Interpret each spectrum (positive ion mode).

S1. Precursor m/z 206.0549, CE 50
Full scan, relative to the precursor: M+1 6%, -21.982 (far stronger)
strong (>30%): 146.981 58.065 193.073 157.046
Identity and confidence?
Ion formula C5H14NNaO4P+; adduct and structure open. Eluted at 830 s.
Structure candidates for C5H14NO4P [M+Na]+, most likely first: Phosphocholine, C[N+](C)(C)CCOP(=O)([O-])O, p=34%; something else, p=66%
Assigned peaks: m/z 146.981 C2H5NaO4P+ loss of C3H9N; m/z 58.065 C3H8N+ loss of C2H6NaO4P

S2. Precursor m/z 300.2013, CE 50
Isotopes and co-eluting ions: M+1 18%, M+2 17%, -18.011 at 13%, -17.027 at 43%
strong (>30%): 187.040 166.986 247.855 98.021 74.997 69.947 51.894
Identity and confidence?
Unknown. Eluted at 831 s.

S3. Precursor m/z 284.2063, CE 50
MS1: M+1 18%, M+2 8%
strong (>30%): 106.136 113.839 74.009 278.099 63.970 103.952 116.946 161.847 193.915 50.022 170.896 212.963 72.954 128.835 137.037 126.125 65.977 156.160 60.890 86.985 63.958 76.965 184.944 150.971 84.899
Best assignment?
No annotation. Eluted at 831 s.

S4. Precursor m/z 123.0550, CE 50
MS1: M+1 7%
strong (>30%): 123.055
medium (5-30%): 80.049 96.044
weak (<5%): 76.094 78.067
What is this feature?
Likely formula C6H6N2O ([M+H]+, ion C6H7N2O+). Eluted at 831 s.
Structure candidates for C6H6N2O [M+H]+, most likely first: Nicotinamide, NC(=O)c1cccnc1, p=49%; Isonicotinamide, NC(=O)c1ccncc1, p=34%; something else, p=17%
Assigned peaks: m/z 123.055 C6H7N2O+ precursor; m/z 96.044 C5H6NO+ loss of HCN; m/z 80.049 C5H6N+ loss of HNCO

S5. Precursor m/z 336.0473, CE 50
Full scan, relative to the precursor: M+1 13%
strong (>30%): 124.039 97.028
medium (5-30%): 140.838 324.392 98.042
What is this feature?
nicotinate mononucleotide, O=C([O-])c1ccc[n+](C2OC(COP(=O)(O)O)C(O)C2O)c1; C11H14NO9P, [M+H]+. No standard was run. Eluted at 831 s.
Structure candidates for C11H14NO9P [M+H]+, most likely first: nicotinate mononucleotide, O=C([O-])c1ccc[n+](C2OC(COP(=O)(O)O)C(O)C2O)c1, p=93%; something else, p=7%
Assigned peaks: m/z 124.039 C6H6NO2+ from *[n+]1cccc(C(=O)[O-])c1; m/z 97.028 C5H5O2+

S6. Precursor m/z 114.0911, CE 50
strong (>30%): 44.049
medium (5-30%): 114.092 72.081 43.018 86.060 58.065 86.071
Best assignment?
Ion formula C6H12NO+; adduct and structure open. Eluted at 832 s.
Assigned peaks: m/z 114.092 C6H12NO+ precursor; m/z 86.060 C4H8NO+ loss of C2H4; m/z 72.081 C4H10N+ loss of C2H2O; m/z 58.065 C3H8N+ loss of C3H4O; m/z 44.049 C2H6N+ loss of C4H6O; m/z 43.018 C2H3O+ loss of C4H9N

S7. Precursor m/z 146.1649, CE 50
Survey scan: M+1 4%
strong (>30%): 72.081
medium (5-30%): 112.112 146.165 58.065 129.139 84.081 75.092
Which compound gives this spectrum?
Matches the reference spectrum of spermidine. Formula C7H19N3, ion [M+H]+, structure NCCCCNCCCN. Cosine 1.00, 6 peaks. Eluted at 832 s.
Assigned peaks: m/z 146.165 C7H20N3+ precursor; m/z 129.139 C7H17N2+ loss of NH3; m/z 75.092 C3H11N2+ loss of C4H9N; m/z 72.081 C4H10N+ from *CCCCN; m/z 58.065 C3H8N+ loss of C4H12N2

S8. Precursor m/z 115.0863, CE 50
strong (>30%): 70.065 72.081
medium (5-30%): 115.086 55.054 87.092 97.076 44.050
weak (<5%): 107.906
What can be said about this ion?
Ion formula C5H11N2O+; adduct and structure open. May be an in-source fragment. Eluted at 832 s.
Assigned peaks: m/z 115.086 C5H11N2O+ precursor; m/z 97.076 C5H9N2+ loss of H2O; m/z 87.092 C4H11N2+ loss of CO; m/z 72.081 C4H10N+ loss of HNCO; m/z 70.065 C4H8N+ loss of CH3NO; m/z 55.054 C4H7+ loss of CH4N2O; m/z 44.050 C2H6N+ loss of C3H5NO

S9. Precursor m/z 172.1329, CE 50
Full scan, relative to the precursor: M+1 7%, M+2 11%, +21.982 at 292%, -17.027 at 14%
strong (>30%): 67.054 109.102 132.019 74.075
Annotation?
Ion formula C9H18NO2+; adduct and structure open. Eluted at 832 s.
Assigned peaks: m/z 109.102 C8H13+ loss of CH5NO2; m/z 67.054 C5H7+ loss of C4H11NO2

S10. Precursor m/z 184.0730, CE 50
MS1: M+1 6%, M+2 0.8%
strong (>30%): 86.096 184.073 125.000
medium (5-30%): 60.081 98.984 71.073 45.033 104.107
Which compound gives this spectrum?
Ion formula C5H15NO4P+; adduct and structure open. Eluted at 833 s.
Assigned peaks: m/z 184.073 C5H15NO4P+ precursor; m/z 125.000 C2H6O4P+ loss of C3H9N; m/z 104.107 C5H14NO+ loss of HPO3; m/z 98.984 H4O4P+ loss of C5H11N; m/z 86.096 C5H12N+ loss of H3PO4; m/z 60.081 C3H10N+ loss of C2H5O4P; m/z 45.033 C2H5O+ loss of C3H10NO3P

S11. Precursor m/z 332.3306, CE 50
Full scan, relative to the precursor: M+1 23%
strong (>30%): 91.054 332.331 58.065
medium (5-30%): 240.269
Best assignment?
Ion formula C23H42N+; adduct and structure open. Eluted at 833 s.
Assigned peaks: m/z 332.331 C23H42N+ precursor; m/z 240.269 C16H34N+ loss of C7H8; m/z 91.054 C7H7+; m/z 58.065 C3H8N+

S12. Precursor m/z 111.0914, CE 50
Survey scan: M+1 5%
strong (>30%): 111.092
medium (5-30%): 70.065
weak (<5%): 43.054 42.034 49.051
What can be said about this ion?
Ion formula C6H11N2+; adduct and structure open. Eluted at 833 s.
Assigned peaks: m/z 111.092 C6H11N2+ precursor; m/z 70.065 C4H8N+ loss of C2H3N; m/z 43.054 C3H7+ loss of C3H4N2; m/z 42.034 C2H4N+ loss of C4H7N

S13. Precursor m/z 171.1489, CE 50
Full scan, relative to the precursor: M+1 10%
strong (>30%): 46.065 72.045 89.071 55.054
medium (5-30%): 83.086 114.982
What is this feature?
3-Cyclohexyl-1,1-dimethylurea, CN(C)C(=O)NC1CCCCC1; C9H18N2O, [M+H]+. No standard was run. Eluted at 833 s.
Structure candidates for C9H18N2O [M+H]+, most likely first: 3-Cyclohexyl-1,1-dimethylurea, CN(C)C(=O)NC1CCCCC1, p=92%; something else, p=8%
Assigned peaks: m/z 89.071 C3H9N2O+ loss of C6H10; m/z 83.086 C6H11+ from *C1CCCCC1; m/z 72.045 C3H6NO+ loss of C6H13N; m/z 55.054 C4H7+ loss of C5H12N2O; m/z 46.065 C2H8N+ loss of C7H11NO

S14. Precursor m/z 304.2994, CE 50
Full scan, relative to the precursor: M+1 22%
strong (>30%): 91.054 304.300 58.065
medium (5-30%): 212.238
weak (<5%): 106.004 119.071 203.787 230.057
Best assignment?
Ion formula C21H38N+; adduct and structure open. Eluted at 834 s.
Assigned peaks: m/z 304.300 C21H38N+ precursor; m/z 212.238 C14H30N+ loss of C7H8; m/z 91.054 C7H7+; m/z 58.065 C3H8N+

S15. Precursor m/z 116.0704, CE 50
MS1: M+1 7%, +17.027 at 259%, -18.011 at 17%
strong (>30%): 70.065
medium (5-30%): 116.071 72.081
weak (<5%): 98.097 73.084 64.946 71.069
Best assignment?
Proline, O=C(O)C1CCCN1; C5H9NO2, [M+H]+. No standard was run. Eluted at 834 s.
Structure candidates for C5H9NO2 [M+H]+, most likely first: Proline, O=C(O)C1CCCN1, p=96%; something else, p=4%
Assigned peaks: m/z 116.071 C5H10NO2+ precursor; m/z 72.081 C4H10N+ loss of CO2; m/z 70.065 C4H8N+ pyrrolinium (proline/pyrrolidine immonium)

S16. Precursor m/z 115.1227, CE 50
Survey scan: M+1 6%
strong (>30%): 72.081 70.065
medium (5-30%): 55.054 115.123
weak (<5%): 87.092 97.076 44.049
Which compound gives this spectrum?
Likely formula C6H14N2 ([M+H]+, ion C6H15N2+). Class: Organonitrogen compounds. Eluted at 835 s.
Assigned peaks: m/z 115.123 C6H15N2+ precursor; m/z 87.092 C4H11N2+ loss of C2H4; m/z 72.081 C4H10N+ loss of C2H5N; m/z 70.065 C4H8N+ loss of C2H7N; m/z 55.054 C4H7+ loss of C2H8N2; m/z 44.049 C2H6N+ loss of C4H9N

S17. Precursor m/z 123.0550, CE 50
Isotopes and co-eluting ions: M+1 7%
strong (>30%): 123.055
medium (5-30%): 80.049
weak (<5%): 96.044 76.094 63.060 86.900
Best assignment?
Ion formula C6H7N2O+; adduct and structure open. May be an in-source fragment. Eluted at 836 s.
Assigned peaks: m/z 123.055 C6H7N2O+ precursor; m/z 96.044 C5H6NO+ loss of HCN; m/z 80.049 C5H6N+ loss of HNCO

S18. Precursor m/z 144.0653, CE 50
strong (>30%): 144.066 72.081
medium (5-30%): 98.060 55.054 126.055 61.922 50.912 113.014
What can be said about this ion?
Ion formula C6H10NO3+; adduct and structure open. Eluted at 836 s.
Assigned peaks: m/z 144.066 C6H10NO3+ precursor; m/z 126.055 C6H8NO2+ loss of H2O; m/z 98.060 C5H8NO+ loss of CH2O2; m/z 72.081 C4H10N+ loss of C2O3; m/z 55.054 C4H7+ loss of C2H3NO3

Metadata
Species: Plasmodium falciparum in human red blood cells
Mass spectrometer: Thermo Orbitrap Exploris 240
Sample: time: 12 h; strain: PfD7-GFP; health: infected; material: red blood cells; dose: 41 µM; chromatography: HILIC; Atlantis Premier BEH Z-HILIC (100 x 2.1mm, 1.7um)
Dataset: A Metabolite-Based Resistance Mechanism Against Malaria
